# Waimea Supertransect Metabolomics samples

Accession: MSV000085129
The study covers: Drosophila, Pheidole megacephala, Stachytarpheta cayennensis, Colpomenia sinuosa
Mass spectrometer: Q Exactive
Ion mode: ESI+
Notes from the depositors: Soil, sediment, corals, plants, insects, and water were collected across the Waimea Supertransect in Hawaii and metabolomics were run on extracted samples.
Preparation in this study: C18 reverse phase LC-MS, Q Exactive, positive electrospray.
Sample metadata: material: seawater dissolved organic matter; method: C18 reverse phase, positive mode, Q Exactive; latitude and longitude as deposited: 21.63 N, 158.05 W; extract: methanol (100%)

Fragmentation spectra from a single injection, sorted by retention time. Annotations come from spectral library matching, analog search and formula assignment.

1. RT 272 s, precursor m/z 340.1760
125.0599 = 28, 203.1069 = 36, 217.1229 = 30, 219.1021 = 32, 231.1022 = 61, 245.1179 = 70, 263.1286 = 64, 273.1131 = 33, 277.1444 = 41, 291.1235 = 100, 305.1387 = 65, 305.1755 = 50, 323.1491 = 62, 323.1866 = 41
Likely formula C17H22O6 ([M+NH4]+, ion C17H26NO6+). (p = 0.97).
Peak assignments: 323.1491 C17H23O6+ loss of NH3; 305.1387 C17H21O5+ loss of H2O + NH3; 291.1235 C16H19O5+ loss of CH7NO; 277.1444 C16H21O4+ loss of CH5NO2; 273.1131 C16H17O4+ loss of CH9NO2; 263.1286 C15H19O4+ loss of C2H7NO2; 245.1179 C15H17O3+ loss of C2H9NO3; 231.1022 C14H15O3+; 219.1021 C13H15O3+; 217.1229 C14H17O2+; 203.1069 C13H15O2+; 125.0599 C7H9O2+

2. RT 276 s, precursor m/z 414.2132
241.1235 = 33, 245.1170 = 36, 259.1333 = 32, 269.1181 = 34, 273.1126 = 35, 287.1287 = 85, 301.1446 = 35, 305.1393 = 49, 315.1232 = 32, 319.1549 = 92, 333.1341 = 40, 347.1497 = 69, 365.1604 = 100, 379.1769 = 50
Likely formula C20H28O8 ([M+NH4]+, ion C20H32NO8+). (p = 0.97).
Peak assignments: 379.1769 C20H27O7+ loss of H2O + NH3; 365.1604 C19H25O7+ loss of CH7NO; 347.1497 C19H23O6+ loss of CH9NO2; 333.1341 C18H21O6+ loss of C2H11NO2; 319.1549 C18H23O5+ loss of C2H9NO3; 315.1232 C18H19O5+ loss of C2H13NO3; 305.1393 C17H21O5+; 301.1446 C18H21O4+; 287.1287 C17H19O4+; 269.1181 C17H17O3+

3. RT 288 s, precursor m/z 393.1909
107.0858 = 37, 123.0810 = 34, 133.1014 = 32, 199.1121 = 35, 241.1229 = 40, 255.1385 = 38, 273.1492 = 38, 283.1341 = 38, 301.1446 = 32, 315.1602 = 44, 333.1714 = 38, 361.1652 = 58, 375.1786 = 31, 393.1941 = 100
Likely formula C21H28O7 ([M+H]+, ion C21H29O7+). (p = 0.87).
Peak assignments: 393.1941 C21H29O7+ precursor; 361.1652 C20H25O6+ loss of CH4O; 333.1714 C19H25O5+ loss of C2H4O2; 315.1602 C19H23O4+ loss of C2H6O3; 301.1446 C18H21O4+ loss of C3H8O3; 283.1341 C18H19O3+; 273.1492 C17H21O3+; 255.1385 C17H19O2+; 241.1229 C16H17O2+; 199.1121 C14H15O+; 133.1014 C10H13+; 123.0810 C8H11O+; 107.0858 C8H11+

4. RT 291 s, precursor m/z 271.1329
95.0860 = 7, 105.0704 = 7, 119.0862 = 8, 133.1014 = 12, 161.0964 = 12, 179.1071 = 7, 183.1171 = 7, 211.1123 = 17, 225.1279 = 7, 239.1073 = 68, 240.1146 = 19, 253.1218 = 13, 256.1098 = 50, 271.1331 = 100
Ion formula C17H19O3+; adduct and structure open. (p = 1.00).
Peak assignments: 271.1331 C17H19O3+ precursor; 256.1098 C16H16O3+•; 240.1146 C16H16O2+•; 239.1073 C16H15O2+ loss of CH4O; 225.1279 C16H17O+ loss of CH2O2; 211.1123 C15H15O+ loss of C2H4O2; 183.1171 C14H15+ loss of C3H4O3; 179.1071 C11H15O2+ loss of C6H4O; 161.0964 C11H13O+; 133.1014 C10H13+; 119.0862 C9H11+; 105.0704 C8H9+; 95.0860 C7H11+

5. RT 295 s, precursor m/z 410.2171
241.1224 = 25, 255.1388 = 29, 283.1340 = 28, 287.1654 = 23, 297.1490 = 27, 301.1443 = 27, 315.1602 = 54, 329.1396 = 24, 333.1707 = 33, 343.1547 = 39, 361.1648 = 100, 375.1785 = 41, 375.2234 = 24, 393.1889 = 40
Likely formula C21H28O7 ([M+NH4]+, ion C21H32NO7+). (p = 0.93).
Peak assignments: 361.1648 C20H25O6+ loss of CH7NO; 343.1547 C20H23O5+ loss of CH9NO2; 333.1707 C19H25O5+ loss of C2H7NO2; 329.1396 C19H21O5+ loss of C2H11NO2; 315.1602 C19H23O4+ loss of C2H9NO3; 301.1443 C18H21O4+; 297.1490 C19H21O3+; 287.1654 C18H23O3+; 283.1340 C18H19O3+

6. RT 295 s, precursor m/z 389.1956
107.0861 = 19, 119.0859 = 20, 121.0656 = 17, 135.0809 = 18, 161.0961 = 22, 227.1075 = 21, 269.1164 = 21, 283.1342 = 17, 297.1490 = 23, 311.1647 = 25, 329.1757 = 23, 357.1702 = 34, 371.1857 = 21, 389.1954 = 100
Ion formula C22H29O6+; adduct and structure open. (p = 1.00).
Peak assignments: 389.1954 C22H29O6+ precursor; 371.1857 C22H27O5+ loss of H2O; 357.1702 C21H25O5+ loss of CH4O; 329.1757 C20H25O4+ loss of C2H4O2; 311.1647 C20H23O3+ loss of C2H6O3; 297.1490 C19H21O3+ loss of C3H8O3; 283.1342 C18H19O3+; 227.1075 C15H15O2+; 161.0961 C11H13O+; 135.0809 C9H11O+; 121.0656 C8H9O+; 119.0859 C9H11+; 107.0861 C8H11+

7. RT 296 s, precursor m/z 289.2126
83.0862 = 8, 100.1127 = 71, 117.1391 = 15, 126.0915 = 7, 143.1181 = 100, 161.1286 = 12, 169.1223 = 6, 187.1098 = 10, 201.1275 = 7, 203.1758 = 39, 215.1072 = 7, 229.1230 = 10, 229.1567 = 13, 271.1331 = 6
Likely formula C14H28N2O4 ([M+H]+, ion C14H29N2O4+). (p = 0.95).
Peak assignments: 229.1567 C11H21N2O3+ loss of C3H8O; 203.1758 C10H23N2O2+ loss of C4H6O2; 169.1223 C10H17O2+; 161.1286 C7H17N2O2+; 143.1181 C7H15N2O+; 126.0915 C7H12NO+; 117.1391 C6H17N2+; 100.1127 C6H14N+; 83.0862 C6H11+
Chance of each structure for C14H28N2O4 [M+H]+: CC(C)OC(=O)NCCCCCCNC(=O)OC(C)C: 18%; other: 82%

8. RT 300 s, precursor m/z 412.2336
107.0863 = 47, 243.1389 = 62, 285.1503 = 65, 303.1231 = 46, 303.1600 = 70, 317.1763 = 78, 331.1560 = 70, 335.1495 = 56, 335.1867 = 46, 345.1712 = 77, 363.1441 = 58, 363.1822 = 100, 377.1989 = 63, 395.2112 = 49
Likely formula C21H30O7 ([M+NH4]+, ion C21H34NO7+). (p = 0.94).
Peak assignments: 377.1989 C21H29O6+ loss of H2O + NH3; 363.1822 C20H27O6+ loss of CH7NO; 345.1712 C20H25O5+ loss of CH9NO2; 335.1867 C19H27O5+ loss of C2H7NO2; 335.1495 C18H23O6+ loss of C3H11NO; 331.1560 C19H23O5+ loss of C2H11NO2; 317.1763 C19H25O4+ loss of C2H9NO3; 303.1600 C18H23O4+; 285.1503 C18H21O3+; 107.0863 C8H11+

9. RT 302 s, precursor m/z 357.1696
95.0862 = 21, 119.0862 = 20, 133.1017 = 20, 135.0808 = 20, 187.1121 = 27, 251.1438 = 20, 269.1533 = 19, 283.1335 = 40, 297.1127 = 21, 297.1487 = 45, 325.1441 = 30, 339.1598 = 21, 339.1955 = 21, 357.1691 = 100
Ion formula C21H25O5+; adduct and structure open. (p = 0.98).
Peak assignments: 357.1691 C21H25O5+ precursor; 339.1598 C21H23O4+ loss of H2O; 325.1441 C20H21O4+ loss of CH4O; 297.1487 C19H21O3+ loss of C2H4O2; 297.1127 C18H17O4+ loss of C3H8O; 283.1335 C18H19O3+ loss of C3H6O2; 251.1438 C18H19O+; 187.1121 C13H15O+; 135.0808 C9H11O+; 133.1017 C10H13+; 119.0862 C9H11+; 95.0862 C7H11+

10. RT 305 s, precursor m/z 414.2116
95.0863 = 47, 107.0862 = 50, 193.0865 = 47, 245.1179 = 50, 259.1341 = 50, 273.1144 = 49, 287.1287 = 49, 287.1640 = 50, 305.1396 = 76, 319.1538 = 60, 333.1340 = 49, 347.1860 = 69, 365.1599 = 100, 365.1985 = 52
Likely formula C20H28O8 ([M+NH4]+, ion C20H32NO8+). (p = 0.94).
Peak assignments: 365.1599 C19H25O7+ loss of CH7NO; 333.1340 C18H21O6+ loss of C2H11NO2; 319.1538 C18H23O5+ loss of C2H9NO3; 305.1396 C17H21O5+; 287.1640 C18H23O3+; 287.1287 C17H19O4+; 193.0865 C11H13O3+; 107.0862 C8H11+; 95.0863 C7H11+

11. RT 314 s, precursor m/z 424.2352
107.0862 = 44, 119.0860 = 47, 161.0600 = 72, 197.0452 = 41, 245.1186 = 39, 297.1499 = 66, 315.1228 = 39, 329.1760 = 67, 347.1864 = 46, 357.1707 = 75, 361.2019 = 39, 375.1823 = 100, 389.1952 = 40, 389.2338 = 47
Likely formula C22H30O7 ([M+NH4]+, ion C22H34NO7+). (p = 0.90).
Peak assignments: 375.1823 C21H27O6+ loss of CH7NO; 361.2019 C21H29O5+ loss of CH5NO2; 357.1707 C21H25O5+ loss of CH9NO2; 347.1864 C20H27O5+ loss of C2H7NO2; 329.1760 C20H25O4+ loss of C2H9NO3; 297.1499 C19H21O3+; 245.1186 C15H17O3+; 197.0452 C9H9O5+; 161.0600 C10H9O2+; 119.0860 C9H11+; 107.0862 C8H11+

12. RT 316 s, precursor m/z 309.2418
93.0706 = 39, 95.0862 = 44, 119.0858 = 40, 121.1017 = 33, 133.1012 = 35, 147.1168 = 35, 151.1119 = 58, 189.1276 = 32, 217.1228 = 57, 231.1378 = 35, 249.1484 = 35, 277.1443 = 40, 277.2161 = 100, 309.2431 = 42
Ion formula C19H33O3+; adduct and structure open. (p = 0.92).
Peak assignments: 309.2431 C19H33O3+ precursor; 277.2161 C18H29O2+ loss of CH4O; 151.1119 C10H15O+; 147.1168 C11H15+; 133.1012 C10H13+; 121.1017 C9H13+; 119.0858 C9H11+; 95.0862 C7H11+; 93.0706 C7H9+

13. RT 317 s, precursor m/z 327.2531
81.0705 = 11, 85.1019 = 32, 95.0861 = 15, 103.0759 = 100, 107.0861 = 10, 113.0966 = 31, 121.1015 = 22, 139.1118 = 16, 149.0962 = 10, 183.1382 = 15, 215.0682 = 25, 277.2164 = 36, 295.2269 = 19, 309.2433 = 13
Likely formula C19H34O4 ([M+H]+, ion C19H35O4+). Likely class: Fatty Acyls. (p = 0.92).
Peak assignments: 309.2433 C19H33O3+ loss of H2O; 295.2269 C18H31O3+ loss of CH4O; 277.2164 C18H29O2+ loss of CH6O2; 183.1382 C11H19O2+; 149.0962 C10H13O+; 139.1118 C9H15O+; 121.1015 C9H13+; 113.0966 C7H13O+; 107.0861 C8H11+; 103.0759 C5H11O2+; 95.0861 C7H11+; 85.1019 C6H13+; 81.0705 C6H9+

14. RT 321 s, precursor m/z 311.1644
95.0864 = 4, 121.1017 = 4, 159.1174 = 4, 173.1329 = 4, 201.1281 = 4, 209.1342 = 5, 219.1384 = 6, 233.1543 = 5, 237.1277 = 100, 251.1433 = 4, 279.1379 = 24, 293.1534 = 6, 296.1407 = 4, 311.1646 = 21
Ion formula C20H23O3+; adduct and structure open. (p = 1.00).
Peak assignments: 311.1646 C20H23O3+ precursor; 293.1534 C20H21O2+ loss of H2O; 279.1379 C19H19O2+ loss of CH4O; 251.1433 C18H19O+ loss of C2H4O2; 237.1277 C17H17O+ loss of C3H6O2; 219.1384 C14H19O2+ loss of C6H4O; 209.1342 C16H17+; 201.1281 C14H17O+; 173.1329 C13H17+; 159.1174 C12H15+; 121.1017 C9H13+

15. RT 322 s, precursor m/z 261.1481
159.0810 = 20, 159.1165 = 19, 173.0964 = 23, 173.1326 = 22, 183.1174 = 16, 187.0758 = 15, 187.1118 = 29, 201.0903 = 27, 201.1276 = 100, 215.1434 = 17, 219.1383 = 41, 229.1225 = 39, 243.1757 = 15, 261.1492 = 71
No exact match. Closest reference: a known compound, C=C1C(=O)OC2C1CCC(C)C(CCC(=O)O)C2(C)O ([M+H-2H2O]+ 247.1329), shifted by +14.0157 (+CH2). That gives C16H21O3+. The formula is firmer than the structure.
Peak assignments: 261.1492 C16H21O3+ precursor; 229.1225 C15H17O2+ loss of CH4O; 219.1383 C14H19O2+ loss of C2H2O; 215.1434 C15H19O+ loss of CH2O2; 201.1276 C14H17O+ loss of C2H4O2; 187.1118 C13H15O+ loss of C3H6O2; 187.0758 C12H11O2+ loss of C4H10O; 183.1174 C14H15+ loss of C2H6O3; 173.1326 C13H17+ loss of C3H4O3; 173.0964 C12H13O+ loss of C4H8O2; 159.0810 C11H11O+

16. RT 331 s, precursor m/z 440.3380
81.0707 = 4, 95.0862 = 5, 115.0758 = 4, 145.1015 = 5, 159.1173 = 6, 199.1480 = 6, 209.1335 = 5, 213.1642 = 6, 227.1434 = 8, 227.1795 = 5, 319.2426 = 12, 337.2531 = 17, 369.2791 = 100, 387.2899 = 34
Formula C25H42O5, ion [M+NH4]+. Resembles Cholic Acid, Methyl Ester (COC(=O)CCC(C)C1CCC2C3C(O)CC4CC(O)CCC4(C)C3CC(O)C12C) but not peak for peak; possibly an isomer. Belongs to Steroids and steroid derivatives.
Peak assignments: 387.2899 C25H39O3+ loss of 2 H2O + NH3; 369.2791 C25H37O2+ loss of H9NO3; 337.2531 C24H33O+; 213.1642 C16H21+; 209.1335 C16H17+; 199.1480 C15H19+; 159.1173 C12H15+; 115.0758 C6H11O2+

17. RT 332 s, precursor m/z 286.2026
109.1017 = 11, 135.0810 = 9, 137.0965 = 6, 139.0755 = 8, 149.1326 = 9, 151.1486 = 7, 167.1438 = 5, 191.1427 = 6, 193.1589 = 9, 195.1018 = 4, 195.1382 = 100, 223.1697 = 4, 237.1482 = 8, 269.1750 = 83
Likely formula C15H24O4 ([M+NH4]+, ion C15H28NO4+). (p = 0.99).
Peak assignments: 269.1750 C15H25O4+ loss of NH3; 223.1697 C14H23O2+ loss of CH5NO2; 195.1382 C12H19O2+ loss of C3H9NO2; 193.1589 C13H21O+ loss of C2H7NO3; 167.1438 C11H19O+; 151.1486 C11H19+; 149.1326 C11H17+; 139.0755 C8H11O2+; 137.0965 C9H13O+; 135.0810 C9H11O+; 109.1017 C8H13+

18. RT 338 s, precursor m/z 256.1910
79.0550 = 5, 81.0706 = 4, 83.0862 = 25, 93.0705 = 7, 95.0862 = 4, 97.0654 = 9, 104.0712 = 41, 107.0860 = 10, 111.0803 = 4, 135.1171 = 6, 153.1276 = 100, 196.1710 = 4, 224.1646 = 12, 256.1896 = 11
Likely formula C14H25NO3 ([M+H]+, ion C14H26NO3+). Likely class: Carboxylic acids and derivatives. (p = 0.92).
Peak assignments: 256.1896 C14H26NO3+ precursor; 224.1646 C13H22NO2+ loss of CH4O; 153.1276 C10H17O+; 135.1171 C10H15+; 107.0860 C8H11+; 104.0712 C4H10NO2+; 97.0654 C6H9O+; 95.0862 C7H11+; 93.0705 C7H9+; 83.0862 C6H11+; 81.0706 C6H9+; 79.0550 C6H7+
Chance of each structure for C14H25NO3 [M+H]+: CCCCCCCC=CC(=O)NC(C)C(=O)OC (in silico): 15%; other: 85%

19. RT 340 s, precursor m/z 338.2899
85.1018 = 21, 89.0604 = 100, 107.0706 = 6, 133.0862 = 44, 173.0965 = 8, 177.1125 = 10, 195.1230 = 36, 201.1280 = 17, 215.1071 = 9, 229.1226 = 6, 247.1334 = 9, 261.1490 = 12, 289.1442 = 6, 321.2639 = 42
Likely formula C17H36O5 ([M+NH4]+, ion C17H40NO5+). Likely class: Organooxygen compounds. (p = 0.97).
Peak assignments: 321.2639 C17H37O5+ loss of NH3; 195.1230 C8H19O5+; 107.0706 C4H11O3+; 85.1018 C6H13+
Chance of each structure for C17H36O5 [M+NH4]+: 2-[2-[2-(2-nonoxyethoxy)ethoxy]ethoxy]ethanol, CCCCCCCCCOCCOCCOCCOCCO: 34%; 2-[2-[2-[2-(7-methyloctoxy)ethoxy]ethoxy]ethoxy]ethanol, CC(C)CCCCCCOCCOCCOCCOCCO: 6%; other: 60%

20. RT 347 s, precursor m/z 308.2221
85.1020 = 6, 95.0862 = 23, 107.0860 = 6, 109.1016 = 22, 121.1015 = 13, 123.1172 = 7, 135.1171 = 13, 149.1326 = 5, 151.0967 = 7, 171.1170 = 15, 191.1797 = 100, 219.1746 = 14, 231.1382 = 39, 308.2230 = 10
Ion formula C18H30NO3+; adduct and structure open. (p = 0.99).
Peak assignments: 308.2230 C18H30NO3+ precursor; 231.1382 C15H19O2+ loss of C3H11NO; 219.1746 C15H23O+ loss of C3H7NO2; 191.1797 C14H23+; 149.1326 C11H17+; 135.1171 C10H15+; 123.1172 C9H15+; 121.1015 C9H13+; 109.1016 C8H13+; 107.0860 C8H11+; 95.0862 C7H11+; 85.1020 C6H13+

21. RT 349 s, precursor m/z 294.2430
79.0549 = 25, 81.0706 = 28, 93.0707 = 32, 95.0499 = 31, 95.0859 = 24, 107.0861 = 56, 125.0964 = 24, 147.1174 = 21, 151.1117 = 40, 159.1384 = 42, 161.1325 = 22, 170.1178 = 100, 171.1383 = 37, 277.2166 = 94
Ion formula C18H32NO2+; adduct and structure open. (p = 0.93).
Peak assignments: 277.2166 C18H29O2+ loss of NH3; 171.1383 C10H19O2+; 170.1178 C9H16NO2+; 161.1325 C12H17+; 159.1384 C9H19O2+; 151.1117 C10H15O+; 147.1174 C11H15+; 125.0964 C8H13O+; 107.0861 C8H11+; 95.0859 C7H11+; 95.0499 C6H7O+; 93.0707 C7H9+; 81.0706 C6H9+; 79.0549 C6H7+

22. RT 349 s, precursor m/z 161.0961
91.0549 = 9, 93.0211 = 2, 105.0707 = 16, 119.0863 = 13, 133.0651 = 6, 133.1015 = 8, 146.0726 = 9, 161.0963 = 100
Ion formula C11H13O+; adduct and structure open. (p = 1.00).
Peak assignments: 161.0963 C11H13O+ precursor; 146.0726 C10H10O+•; 133.1015 C10H13+ loss of CO; 133.0651 C9H9O+ loss of C2H4; 119.0863 C9H11+ loss of C2H2O; 105.0707 C8H9+ loss of C3H4O; 91.0549 C7H7+ loss of C4H6O

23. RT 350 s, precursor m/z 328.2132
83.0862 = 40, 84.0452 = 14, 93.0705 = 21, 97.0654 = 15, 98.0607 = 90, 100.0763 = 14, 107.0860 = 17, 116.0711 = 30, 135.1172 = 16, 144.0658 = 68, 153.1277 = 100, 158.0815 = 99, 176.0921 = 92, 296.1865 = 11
Ion formula C17H30NO5+; adduct and structure open. Likely class: Carboxylic acids and derivatives. (p = 1.00).
Peak assignments: 296.1865 C16H26NO4+ loss of CH4O; 176.0921 C7H14NO4+; 158.0815 C7H12NO3+; 153.1277 C10H17O+; 144.0658 C6H10NO3+; 135.1172 C10H15+; 116.0711 C5H10NO2+; 107.0860 C8H11+; 100.0763 C5H10NO+; 98.0607 C5H8NO+; 97.0654 C6H9O+; 93.0705 C7H9+; 84.0452 C4H6NO+; 83.0862 C6H11+

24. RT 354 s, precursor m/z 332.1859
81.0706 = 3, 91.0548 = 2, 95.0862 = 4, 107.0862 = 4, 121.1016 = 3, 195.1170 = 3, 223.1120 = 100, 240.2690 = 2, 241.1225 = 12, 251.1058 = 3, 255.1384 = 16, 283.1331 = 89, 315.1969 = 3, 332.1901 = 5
Likely formula C19H22O4 ([M+NH4]+, ion C19H26NO4+). (p = 0.98).
Peak assignments: 332.1901 C19H26NO4+ precursor; 283.1331 C18H19O3+ loss of CH7NO; 255.1384 C17H19O2+ loss of C2H7NO2; 241.1225 C16H17O2+ loss of C3H9NO2; 223.1120 C16H15O+

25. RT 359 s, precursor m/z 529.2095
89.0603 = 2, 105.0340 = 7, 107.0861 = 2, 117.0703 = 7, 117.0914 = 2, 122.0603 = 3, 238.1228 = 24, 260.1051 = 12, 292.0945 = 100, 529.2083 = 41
[M+Na]+ of Asperphenamate (C32H30N2O4); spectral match. O=C(NC(COC(=O)C(Cc1ccccc1)NC(=O)c1ccccc1)Cc1ccccc1)c1ccccc1. Belongs to Carboxylic acids and derivatives.
Peak assignments: 529.2083 C32H30N2NaO4+ precursor; 292.0945 C16H15NNaO3+; 260.1051 C16H15NNaO+; 238.1228 C16H16NO+ (*CC(Cc1ccccc1)NC(=O)c1ccccc1); 122.0603 C7H8NO+ (*NC(=O)c1ccccc1); 117.0703 C9H9+; 105.0340 C7H5O+ benzoyl

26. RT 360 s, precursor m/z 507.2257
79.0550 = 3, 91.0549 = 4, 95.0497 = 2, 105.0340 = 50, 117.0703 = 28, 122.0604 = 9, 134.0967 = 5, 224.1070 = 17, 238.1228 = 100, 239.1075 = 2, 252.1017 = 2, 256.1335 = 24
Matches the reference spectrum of Asperphenamate. Formula C32H30N2O4, ion [M+H]+, structure c1ccccc1CC(COC(=O)C(Cc1ccccc1)NC(=O)c1ccccc1)NC(=O)c1ccccc1. A positional isomer or stereoisomer could give the same spectrum. (Organic acids and derivatives / Carboxylic acids and derivatives).
Peak assignments: 256.1335 C16H18NO2+; 252.1017 C16H14NO2+; 239.1075 C16H15O2+; 238.1228 C16H16NO+ (*CC(Cc1ccccc1)NC(=O)c1ccccc1); 224.1070 C15H14NO+ (*C(Cc1ccccc1)NC(=O)c1ccccc1); 134.0967 C9H12N+; 122.0604 C7H8NO+ (*NC(=O)c1ccccc1); 117.0703 C9H9+; 105.0340 C7H5O+ benzoyl; 95.0497 C6H7O+; 91.0549 C7H7+ benzyl/tropylium; 79.0550 C6H7+ (*c1ccccc1)

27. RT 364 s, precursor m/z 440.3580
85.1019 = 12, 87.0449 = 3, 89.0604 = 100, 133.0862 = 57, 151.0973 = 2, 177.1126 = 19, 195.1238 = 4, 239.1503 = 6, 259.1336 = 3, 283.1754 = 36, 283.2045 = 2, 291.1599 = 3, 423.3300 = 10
Likely formula C22H46O7 ([M+NH4]+, ion C22H50NO7+). Likely class: Organooxygen compounds. (p = 0.97).
Peak assignments: 283.1754 C12H27O7+; 239.1503 C10H23O6+; 195.1238 C8H19O5+; 177.1126 C8H17O4+; 133.0862 C6H13O3+; 89.0604 C4H9O2+; 85.1019 C6H13+
Chance of each structure for C22H46O7 [M+NH4]+: CCCCCCCCCCOCCOCCOCCOCCOCCOCCO: 44%; CC(C)CCCCCCCOCCOCCOCCOCCOCCOCCO: 5%; other: 51%

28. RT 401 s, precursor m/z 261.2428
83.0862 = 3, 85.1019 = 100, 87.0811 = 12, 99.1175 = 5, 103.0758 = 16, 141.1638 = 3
Likely formula C15H32O3 ([M+H]+, ion C15H33O3+). (p = 0.89).
Peak assignments: 103.0758 C5H11O2+; 99.1175 C7H15+; 87.0811 C5H11O+; 85.1019 C6H13+
Chance of each structure for C15H32O3 [M+H]+: CCCCCCCCCCOCCOCC(C)O (in silico): 12%; other: 88%

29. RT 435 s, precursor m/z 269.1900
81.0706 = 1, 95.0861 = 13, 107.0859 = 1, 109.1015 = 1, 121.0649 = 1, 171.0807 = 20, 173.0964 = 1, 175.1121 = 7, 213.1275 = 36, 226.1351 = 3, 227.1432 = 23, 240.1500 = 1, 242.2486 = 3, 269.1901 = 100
Ion formula C19H25O+; adduct and structure open. (p = 1.00).
Peak assignments: 269.1901 C19H25O+ precursor; 227.1432 C16H19O+ loss of C3H6; 213.1275 C15H17O+ loss of C4H8; 175.1121 C12H15O+ loss of C7H10; 171.0807 C12H11O+ loss of C7H14; 95.0861 C7H11+

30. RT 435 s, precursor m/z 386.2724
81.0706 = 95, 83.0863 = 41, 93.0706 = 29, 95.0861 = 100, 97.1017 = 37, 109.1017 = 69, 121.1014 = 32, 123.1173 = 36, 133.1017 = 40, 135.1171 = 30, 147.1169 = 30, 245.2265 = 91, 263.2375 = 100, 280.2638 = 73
Level 4: C21H39NO3S | [M+H]+.
Peak assignments: 280.2638 C18H34NO+; 263.2375 C18H31O+; 245.2265 C18H29+; 147.1169 C11H15+; 135.1171 C10H15+; 133.1017 C10H13+; 123.1173 C9H15+; 121.1014 C9H13+; 109.1017 C8H13+; 97.1017 C7H13+; 95.0861 C7H11+; 93.0706 C7H9+; 83.0863 C6H11+; 81.0706 C6H9+

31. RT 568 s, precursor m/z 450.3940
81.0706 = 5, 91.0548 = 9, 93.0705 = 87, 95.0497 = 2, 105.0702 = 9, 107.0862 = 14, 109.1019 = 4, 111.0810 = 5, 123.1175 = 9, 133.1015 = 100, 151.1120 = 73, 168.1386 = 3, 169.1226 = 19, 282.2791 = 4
Ion formula C28H52NO3+; adduct and structure open. (p = 0.99).
Peak assignments: 282.2791 C18H36NO+; 169.1226 C10H17O2+; 151.1120 C10H15O+; 133.1015 C10H13+; 123.1175 C9H15+; 111.0810 C7H11O+; 107.0862 C8H11+; 105.0702 C8H9+; 93.0705 C7H9+; 91.0548 C7H7+; 81.0706 C6H9+
